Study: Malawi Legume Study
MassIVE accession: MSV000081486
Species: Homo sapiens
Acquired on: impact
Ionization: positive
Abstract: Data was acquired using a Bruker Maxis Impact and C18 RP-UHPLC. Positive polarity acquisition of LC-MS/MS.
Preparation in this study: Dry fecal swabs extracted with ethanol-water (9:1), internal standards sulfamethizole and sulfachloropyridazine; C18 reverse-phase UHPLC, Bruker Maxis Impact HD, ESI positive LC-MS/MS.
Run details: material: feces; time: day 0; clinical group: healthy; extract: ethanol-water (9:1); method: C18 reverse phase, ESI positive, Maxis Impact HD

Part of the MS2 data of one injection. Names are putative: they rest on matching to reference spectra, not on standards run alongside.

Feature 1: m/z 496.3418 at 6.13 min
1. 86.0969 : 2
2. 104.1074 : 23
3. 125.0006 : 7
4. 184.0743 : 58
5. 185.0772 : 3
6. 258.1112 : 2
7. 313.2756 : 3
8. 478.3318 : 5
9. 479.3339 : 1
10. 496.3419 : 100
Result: Level 3: LPC 16:0 | C24H50NO7P | [M+H]+. Branching and the place of the chain on the backbone are not determined.
Annotated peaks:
496.3419 = C24H51NO7P+ (precursor)
478.3318 = C24H49NO6P+
313.2756 = C19H37O3+
184.0743 = C5H15NO4P+
125.0006 = C2H6O4P+
104.1074 = C5H14NO+

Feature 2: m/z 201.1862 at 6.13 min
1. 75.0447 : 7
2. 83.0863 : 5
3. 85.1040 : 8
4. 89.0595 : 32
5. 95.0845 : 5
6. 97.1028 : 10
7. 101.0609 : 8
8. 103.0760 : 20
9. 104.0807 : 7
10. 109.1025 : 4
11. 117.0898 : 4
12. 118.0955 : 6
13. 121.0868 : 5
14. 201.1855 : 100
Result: Composition C12H25O2+; not identified further.
Candidates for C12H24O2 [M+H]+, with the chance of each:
Dodecanoic acid, CCCCCCCCCCCC(=O)O, p=30%
Decyl acetate, CCCCCCCCCCOC(C)=O, p=8%
6-methylheptyl butanoate, CCCC(=O)OCCCCCC(C)C, p=4%
not listed, p=58%
Annotated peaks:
201.1855 = C12H25O2+ (precursor)
109.1025 = C8H13+
103.0760 = C5H11O2+
101.0609 = C5H9O2+
97.1028 = C7H13+
83.0863 = C6H11+
75.0447 = C3H7O2+

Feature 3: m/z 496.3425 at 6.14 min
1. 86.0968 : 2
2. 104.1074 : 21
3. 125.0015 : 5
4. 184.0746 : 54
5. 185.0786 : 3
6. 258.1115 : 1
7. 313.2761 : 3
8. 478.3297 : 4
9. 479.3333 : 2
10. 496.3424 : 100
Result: lysophosphatidylcholine; LPC 16:0; C24H50NO7P; [M+H]+.
Annotated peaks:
496.3424 = C24H51NO7P+ (precursor)
478.3297 = C24H49NO6P+
313.2761 = C19H37O3+
184.0746 = C5H15NO4P+
125.0015 = C2H6O4P+
104.1074 = C5H14NO+
86.0968 = C5H12N+

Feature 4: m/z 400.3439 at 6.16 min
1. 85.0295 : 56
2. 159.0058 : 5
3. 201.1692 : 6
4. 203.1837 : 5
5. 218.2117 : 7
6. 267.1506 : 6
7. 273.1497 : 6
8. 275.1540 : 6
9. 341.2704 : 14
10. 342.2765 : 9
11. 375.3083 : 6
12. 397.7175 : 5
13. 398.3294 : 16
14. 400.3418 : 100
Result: Composition C23H46NO4+; not identified further.
Annotated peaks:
400.3418 = C23H46NO4+ (precursor)
341.2704 = C20H37O4+
218.2117 = C12H28NO2+
85.0295 = C4H5O2+

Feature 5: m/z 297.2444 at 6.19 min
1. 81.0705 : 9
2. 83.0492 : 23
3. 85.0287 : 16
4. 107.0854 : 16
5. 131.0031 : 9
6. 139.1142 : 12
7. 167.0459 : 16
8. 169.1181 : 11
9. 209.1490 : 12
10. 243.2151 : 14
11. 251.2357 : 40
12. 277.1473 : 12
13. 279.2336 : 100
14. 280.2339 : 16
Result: Composition C18H33O3+; not identified further.
Annotated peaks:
279.2336 = C18H31O2+
107.0854 = C8H11+
85.0287 = C4H5O2+
83.0492 = C5H7O+
81.0705 = C6H9+

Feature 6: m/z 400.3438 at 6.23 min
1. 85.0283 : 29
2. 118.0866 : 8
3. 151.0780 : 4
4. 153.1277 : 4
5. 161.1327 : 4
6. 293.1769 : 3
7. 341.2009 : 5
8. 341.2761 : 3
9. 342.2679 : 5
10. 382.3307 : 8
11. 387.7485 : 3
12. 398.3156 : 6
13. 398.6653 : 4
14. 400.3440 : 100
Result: Composition C23H46NO4+; not identified further. Class: Fatty Acyls.
Annotated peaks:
400.3440 = C23H46NO4+ (precursor)
382.3307 = C23H44NO3+
342.2679 = C19H36NO4+
161.1327 = C12H17+
153.1277 = C10H17O+
118.0866 = C5H12NO2+
85.0283 = C4H5O2+

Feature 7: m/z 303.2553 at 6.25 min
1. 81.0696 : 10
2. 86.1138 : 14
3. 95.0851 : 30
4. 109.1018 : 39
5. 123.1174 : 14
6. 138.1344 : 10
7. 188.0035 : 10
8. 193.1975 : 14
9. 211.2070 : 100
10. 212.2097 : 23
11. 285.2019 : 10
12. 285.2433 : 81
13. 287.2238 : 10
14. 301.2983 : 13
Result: Level 3: C17H34O4 | [M+H]+ | MG 14:0 or isomer. The spectrum gives chain length, not branching or attachment site.
Annotated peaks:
285.2433 = C17H33O3+
211.2070 = C14H27O+
193.1975 = C14H25+
123.1174 = C9H15+
109.1018 = C8H13+
95.0851 = C7H11+
81.0696 = C6H9+

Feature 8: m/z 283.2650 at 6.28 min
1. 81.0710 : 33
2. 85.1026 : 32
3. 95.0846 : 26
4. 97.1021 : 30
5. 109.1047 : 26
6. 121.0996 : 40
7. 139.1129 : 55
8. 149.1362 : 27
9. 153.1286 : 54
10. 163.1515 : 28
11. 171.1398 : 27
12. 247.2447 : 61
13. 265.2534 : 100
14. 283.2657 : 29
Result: Composition C18H35O2+; not identified further.
Annotated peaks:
283.2657 = C18H35O2+ (precursor)
265.2534 = C18H33O+
247.2447 = C18H31+
171.1398 = C10H19O2+
153.1286 = C10H17O+
139.1129 = C9H15O+
97.1021 = C7H13+
95.0846 = C7H11+
85.1026 = C6H13+
81.0710 = C6H9+

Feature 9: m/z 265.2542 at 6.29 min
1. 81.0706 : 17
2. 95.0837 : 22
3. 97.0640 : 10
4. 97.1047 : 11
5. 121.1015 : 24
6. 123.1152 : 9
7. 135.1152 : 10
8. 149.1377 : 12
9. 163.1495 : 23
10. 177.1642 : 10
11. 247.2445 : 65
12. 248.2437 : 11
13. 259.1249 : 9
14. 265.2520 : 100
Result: Composition C18H33O+; not identified further.
Annotated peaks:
265.2520 = C18H33O+ (precursor)
247.2445 = C18H31+
177.1642 = C13H21+
163.1495 = C12H19+
121.1015 = C9H13+
97.0640 = C6H9O+
81.0706 = C6H9+

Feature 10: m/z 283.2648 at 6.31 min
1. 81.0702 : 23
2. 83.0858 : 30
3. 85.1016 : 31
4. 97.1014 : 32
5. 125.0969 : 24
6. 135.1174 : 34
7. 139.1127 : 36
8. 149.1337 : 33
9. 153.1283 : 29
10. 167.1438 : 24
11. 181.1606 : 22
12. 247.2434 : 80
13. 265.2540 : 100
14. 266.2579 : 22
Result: Composition C18H35O2+; not identified further.
Annotated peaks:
265.2540 = C18H33O+
247.2434 = C18H31+
181.1606 = C12H21O+
167.1438 = C11H19O+
153.1283 = C10H17O+
149.1337 = C11H17+
139.1127 = C9H15O+
135.1174 = C10H15+
125.0969 = C8H13O+
97.1014 = C7H13+
85.1016 = C6H13+
83.0858 = C6H11+
81.0702 = C6H9+

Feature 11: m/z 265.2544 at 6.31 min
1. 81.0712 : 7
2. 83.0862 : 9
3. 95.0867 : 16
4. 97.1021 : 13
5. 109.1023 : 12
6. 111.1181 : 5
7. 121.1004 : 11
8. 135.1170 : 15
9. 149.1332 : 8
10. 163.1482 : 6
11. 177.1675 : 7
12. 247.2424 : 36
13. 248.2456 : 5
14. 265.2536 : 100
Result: Composition C18H33O+; not identified further.
Annotated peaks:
265.2536 = C18H33O+ (precursor)
247.2424 = C18H31+
163.1482 = C12H19+
149.1332 = C11H17+
135.1170 = C10H15+
121.1004 = C9H13+
111.1181 = C8H15+
109.1023 = C8H13+
97.1021 = C7H13+
95.0867 = C7H11+
83.0862 = C6H11+
81.0712 = C6H9+

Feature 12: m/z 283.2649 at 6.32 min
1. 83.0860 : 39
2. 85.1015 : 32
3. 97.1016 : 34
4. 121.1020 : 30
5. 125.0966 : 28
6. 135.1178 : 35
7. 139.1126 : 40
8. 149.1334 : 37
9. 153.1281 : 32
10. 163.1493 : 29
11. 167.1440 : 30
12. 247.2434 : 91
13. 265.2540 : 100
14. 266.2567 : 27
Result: Composition C18H35O2+; not identified further.
Annotated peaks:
265.2540 = C18H33O+
247.2434 = C18H31+
167.1440 = C11H19O+
153.1281 = C10H17O+
149.1334 = C11H17+
139.1126 = C9H15O+
135.1178 = C10H15+
125.0966 = C8H13O+
121.1020 = C9H13+
97.1016 = C7H13+
85.1015 = C6H13+
83.0860 = C6H11+

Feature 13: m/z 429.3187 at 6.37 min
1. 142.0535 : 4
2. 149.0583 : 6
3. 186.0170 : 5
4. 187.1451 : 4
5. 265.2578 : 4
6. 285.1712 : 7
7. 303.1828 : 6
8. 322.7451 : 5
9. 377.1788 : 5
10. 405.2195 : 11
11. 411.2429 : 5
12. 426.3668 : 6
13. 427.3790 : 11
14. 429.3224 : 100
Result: Unknown.

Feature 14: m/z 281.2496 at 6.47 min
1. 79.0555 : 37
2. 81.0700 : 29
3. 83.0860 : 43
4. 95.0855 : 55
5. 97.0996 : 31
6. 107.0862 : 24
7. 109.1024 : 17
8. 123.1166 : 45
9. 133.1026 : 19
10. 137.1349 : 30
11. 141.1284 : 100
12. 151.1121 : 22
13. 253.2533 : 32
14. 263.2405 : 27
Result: Composition C18H33O2+; not identified further.
Annotated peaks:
263.2405 = C18H31O+
253.2533 = C17H33O+
151.1121 = C10H15O+
141.1284 = C9H17O+
133.1026 = C10H13+
123.1166 = C9H15+
109.1024 = C8H13+
107.0862 = C8H11+
95.0855 = C7H11+
83.0860 = C6H11+
81.0700 = C6H9+
79.0555 = C6H7+

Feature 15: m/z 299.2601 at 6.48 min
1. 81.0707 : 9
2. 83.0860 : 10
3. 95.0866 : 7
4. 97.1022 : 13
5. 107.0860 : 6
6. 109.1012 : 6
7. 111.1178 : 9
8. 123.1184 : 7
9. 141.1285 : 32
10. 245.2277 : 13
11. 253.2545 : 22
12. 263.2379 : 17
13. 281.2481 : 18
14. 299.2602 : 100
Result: Composition C18H35O3+; not identified further.
Annotated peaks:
299.2602 = C18H35O3+ (precursor)
281.2481 = C18H33O2+
263.2379 = C18H31O+
253.2545 = C17H33O+
245.2277 = C18H29+
141.1285 = C9H17O+
123.1184 = C9H15+
111.1178 = C8H15+
109.1012 = C8H13+
107.0860 = C8H11+
97.1022 = C7H13+
95.0866 = C7H11+
83.0860 = C6H11+
81.0707 = C6H9+

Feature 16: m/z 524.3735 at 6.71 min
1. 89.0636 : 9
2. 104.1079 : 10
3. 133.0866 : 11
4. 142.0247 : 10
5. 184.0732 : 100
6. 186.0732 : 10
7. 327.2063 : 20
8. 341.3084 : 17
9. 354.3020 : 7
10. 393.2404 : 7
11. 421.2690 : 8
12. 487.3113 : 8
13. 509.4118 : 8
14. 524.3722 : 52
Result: LPC 18:0, C26H54NO7P, [M+H]+; lysophosphatidylcholine by its class-specific fragments. The spectrum gives chain length, not branching or attachment site.
Annotated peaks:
524.3722 = C26H55NO7P+ (precursor)
393.2404 = C19H38O6P+
354.3020 = C21H40NO3+
341.3084 = C21H41O3+
184.0732 = C5H15NO4P+
104.1079 = C5H14NO+

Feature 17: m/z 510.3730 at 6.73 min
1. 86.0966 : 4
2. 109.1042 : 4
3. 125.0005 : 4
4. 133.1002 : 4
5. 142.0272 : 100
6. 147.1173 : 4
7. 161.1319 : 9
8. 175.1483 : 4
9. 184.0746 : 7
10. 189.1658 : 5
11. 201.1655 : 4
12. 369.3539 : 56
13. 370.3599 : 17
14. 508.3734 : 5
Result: Composition C29H53NO4P+; not identified further.
Annotated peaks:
369.3539 = C27H45+
201.1655 = C15H21+
189.1658 = C14H21+
184.0746 = C5H15NO4P+
175.1483 = C13H19+
142.0272 = C2H9NO4P+
125.0005 = C2H6O4P+
86.0966 = C5H12N+

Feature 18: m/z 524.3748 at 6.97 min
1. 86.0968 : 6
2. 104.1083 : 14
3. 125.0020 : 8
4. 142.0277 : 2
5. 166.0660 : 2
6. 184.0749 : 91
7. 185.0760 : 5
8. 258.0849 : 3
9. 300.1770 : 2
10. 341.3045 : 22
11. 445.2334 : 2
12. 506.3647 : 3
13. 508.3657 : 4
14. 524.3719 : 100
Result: LPC 18:0, C26H54NO7P, [M+H]+; lysophosphatidylcholine by its class-specific fragments. The spectrum gives chain length, not branching or attachment site.
Annotated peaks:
524.3719 = C26H55NO7P+ (precursor)
341.3045 = C21H41O3+
184.0749 = C5H15NO4P+
125.0020 = C2H6O4P+
104.1083 = C5H14NO+
86.0968 = C5H12N+

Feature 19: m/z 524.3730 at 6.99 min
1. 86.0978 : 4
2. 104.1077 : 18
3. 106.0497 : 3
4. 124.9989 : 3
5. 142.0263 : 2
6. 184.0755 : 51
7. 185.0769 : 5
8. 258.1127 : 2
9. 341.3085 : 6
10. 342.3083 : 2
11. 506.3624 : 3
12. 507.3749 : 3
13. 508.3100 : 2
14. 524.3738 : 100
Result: lysophosphatidylcholine; LPC 18:0; C26H54NO7P; [M+H]+.
Annotated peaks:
524.3738 = C26H55NO7P+ (precursor)
506.3624 = C26H53NO6P+
341.3085 = C21H41O3+
106.0497 = C3H8NO3+
104.1077 = C5H14NO+
86.0978 = C5H12N+

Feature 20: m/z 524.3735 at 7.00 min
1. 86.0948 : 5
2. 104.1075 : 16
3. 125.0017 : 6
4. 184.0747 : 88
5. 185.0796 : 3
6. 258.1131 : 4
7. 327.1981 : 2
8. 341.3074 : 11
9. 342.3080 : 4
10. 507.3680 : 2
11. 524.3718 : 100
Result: LPC 18:0, C26H54NO7P, [M+H]+; lysophosphatidylcholine by its class-specific fragments.
Annotated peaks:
524.3718 = C26H55NO7P+ (precursor)
341.3074 = C21H41O3+
184.0747 = C5H15NO4P+
125.0017 = C2H6O4P+
104.1075 = C5H14NO+

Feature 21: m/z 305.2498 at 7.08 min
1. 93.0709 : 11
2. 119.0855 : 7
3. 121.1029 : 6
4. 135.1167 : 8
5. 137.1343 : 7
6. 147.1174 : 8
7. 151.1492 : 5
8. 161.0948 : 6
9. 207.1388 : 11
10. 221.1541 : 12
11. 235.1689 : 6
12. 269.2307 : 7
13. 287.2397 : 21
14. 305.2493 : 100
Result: Composition C20H33O2+; not identified further. Class: Fatty Acyls.
Annotated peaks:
305.2493 = C20H33O2+ (precursor)
287.2397 = C20H31O+
235.1689 = C15H23O2+
221.1541 = C14H21O2+
207.1388 = C13H19O2+
151.1492 = C11H19+
147.1174 = C11H15+
137.1343 = C10H17+
135.1167 = C10H15+
121.1029 = C9H13+
119.0855 = C9H11+
93.0709 = C7H9+

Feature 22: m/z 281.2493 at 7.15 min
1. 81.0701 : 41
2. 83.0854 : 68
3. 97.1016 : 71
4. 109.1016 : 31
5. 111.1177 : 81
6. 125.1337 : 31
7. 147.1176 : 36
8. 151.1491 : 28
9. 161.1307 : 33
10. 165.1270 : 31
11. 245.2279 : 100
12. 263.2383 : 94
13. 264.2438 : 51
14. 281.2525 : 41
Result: C18H33O2+; most likely C18H32O2 as [M+H]+. No structure assigned.
Annotated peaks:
263.2383 = C18H31O+
245.2279 = C18H29+
165.1270 = C11H17O+
151.1491 = C11H19+
147.1176 = C11H15+
125.1337 = C9H17+
111.1177 = C8H15+
109.1016 = C8H13+
97.1016 = C7H13+
83.0854 = C6H11+
81.0701 = C6H9+

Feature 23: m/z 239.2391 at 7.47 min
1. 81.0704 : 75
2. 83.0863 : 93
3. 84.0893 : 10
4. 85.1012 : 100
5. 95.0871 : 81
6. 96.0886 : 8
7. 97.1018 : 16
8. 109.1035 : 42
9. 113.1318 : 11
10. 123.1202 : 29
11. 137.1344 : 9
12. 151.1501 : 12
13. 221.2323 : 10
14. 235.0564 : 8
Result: Composition C16H31O+; not identified further.
Annotated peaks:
151.1501 = C11H19+
137.1344 = C10H17+
113.1318 = C8H17+
97.1018 = C7H13+
95.0871 = C7H11+
85.1012 = C6H13+
83.0863 = C6H11+
81.0704 = C6H9+

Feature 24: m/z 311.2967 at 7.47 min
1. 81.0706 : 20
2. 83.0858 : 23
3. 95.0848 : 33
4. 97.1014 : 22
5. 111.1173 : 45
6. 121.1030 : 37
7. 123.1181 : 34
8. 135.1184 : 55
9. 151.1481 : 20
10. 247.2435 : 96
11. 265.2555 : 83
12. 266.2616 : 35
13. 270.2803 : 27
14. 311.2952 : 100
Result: C20H39O2+; most likely C20H38O2 as [M+H]+. No structure assigned.
Annotated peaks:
311.2952 = C20H39O2+ (precursor)
265.2555 = C18H33O+
247.2435 = C18H31+
151.1481 = C11H19+
135.1184 = C10H15+
123.1181 = C9H15+
121.1030 = C9H13+
111.1173 = C8H15+
97.1014 = C7H13+
95.0848 = C7H11+
83.0858 = C6H11+
81.0706 = C6H9+

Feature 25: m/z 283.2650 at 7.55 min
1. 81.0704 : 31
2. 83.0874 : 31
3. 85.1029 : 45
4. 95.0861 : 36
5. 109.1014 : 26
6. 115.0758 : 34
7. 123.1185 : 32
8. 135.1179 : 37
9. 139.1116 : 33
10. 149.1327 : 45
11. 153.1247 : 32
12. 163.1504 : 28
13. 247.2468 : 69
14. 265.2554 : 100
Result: Composition C18H35O2+; not identified further.
Annotated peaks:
265.2554 = C18H33O+
149.1327 = C11H17+
139.1116 = C9H15O+
135.1179 = C10H15+
123.1185 = C9H15+
115.0758 = C6H11O2+
109.1014 = C8H13+
95.0861 = C7H11+
85.1029 = C6H13+
83.0874 = C6H11+
81.0704 = C6H9+

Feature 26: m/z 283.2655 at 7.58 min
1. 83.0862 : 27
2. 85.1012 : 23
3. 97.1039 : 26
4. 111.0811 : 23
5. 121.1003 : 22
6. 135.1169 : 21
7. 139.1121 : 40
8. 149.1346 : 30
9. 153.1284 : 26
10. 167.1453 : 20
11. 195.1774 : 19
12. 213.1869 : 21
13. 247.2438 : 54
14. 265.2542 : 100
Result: Composition C18H35O2+; not identified further.
Annotated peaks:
265.2542 = C18H33O+
247.2438 = C18H31+
213.1869 = C13H25O2+
167.1453 = C11H19O+
153.1284 = C10H17O+
149.1346 = C11H17+
139.1121 = C9H15O+
135.1169 = C10H15+
111.0811 = C7H11O+
85.1012 = C6H13+
83.0862 = C6H11+

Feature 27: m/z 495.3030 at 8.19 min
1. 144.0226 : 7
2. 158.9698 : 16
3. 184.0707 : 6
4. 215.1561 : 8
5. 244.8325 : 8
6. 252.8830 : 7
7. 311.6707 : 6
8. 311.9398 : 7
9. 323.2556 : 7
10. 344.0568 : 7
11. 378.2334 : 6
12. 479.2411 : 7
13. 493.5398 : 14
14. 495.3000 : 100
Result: Unassigned.

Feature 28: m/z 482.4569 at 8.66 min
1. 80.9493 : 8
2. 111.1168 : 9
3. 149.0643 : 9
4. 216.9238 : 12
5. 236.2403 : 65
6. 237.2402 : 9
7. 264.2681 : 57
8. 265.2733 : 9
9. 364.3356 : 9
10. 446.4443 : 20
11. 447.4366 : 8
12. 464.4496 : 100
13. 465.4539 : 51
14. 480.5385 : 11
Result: Level 3: Cer 30:1;O2 | C30H59NO3 | [M+H]+.
Annotated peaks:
464.4496 = C30H58NO2+
264.2681 = C18H34N+
236.2403 = C16H30N+
111.1168 = C8H15+

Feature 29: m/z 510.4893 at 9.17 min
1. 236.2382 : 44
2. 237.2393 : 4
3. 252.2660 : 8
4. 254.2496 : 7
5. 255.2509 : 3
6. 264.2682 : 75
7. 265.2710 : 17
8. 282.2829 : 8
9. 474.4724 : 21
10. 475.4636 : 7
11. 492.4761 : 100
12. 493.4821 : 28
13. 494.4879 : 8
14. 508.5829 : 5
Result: Cer 32:1;O2, C32H63NO3, [M+H]+; ceramide by its class-specific fragments.
Annotated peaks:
492.4761 = C32H62NO2+
474.4724 = C32H60NO+
282.2829 = C18H36NO+
264.2682 = C18H34N+
254.2496 = C16H32NO+
236.2382 = C16H30N+

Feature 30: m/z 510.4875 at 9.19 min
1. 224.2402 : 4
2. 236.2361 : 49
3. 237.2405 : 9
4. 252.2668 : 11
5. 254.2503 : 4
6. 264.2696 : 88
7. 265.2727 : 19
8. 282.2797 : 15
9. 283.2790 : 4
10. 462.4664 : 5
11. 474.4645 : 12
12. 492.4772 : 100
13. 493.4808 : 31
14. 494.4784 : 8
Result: [M+H]+ of Cer 32:1;O2, C32H63NO3 (rule-based lipid annotation).
Annotated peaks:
492.4772 = C32H62NO2+
462.4664 = C31H60NO+
282.2797 = C18H36NO+
264.2696 = C18H34N+
254.2503 = C16H32NO+
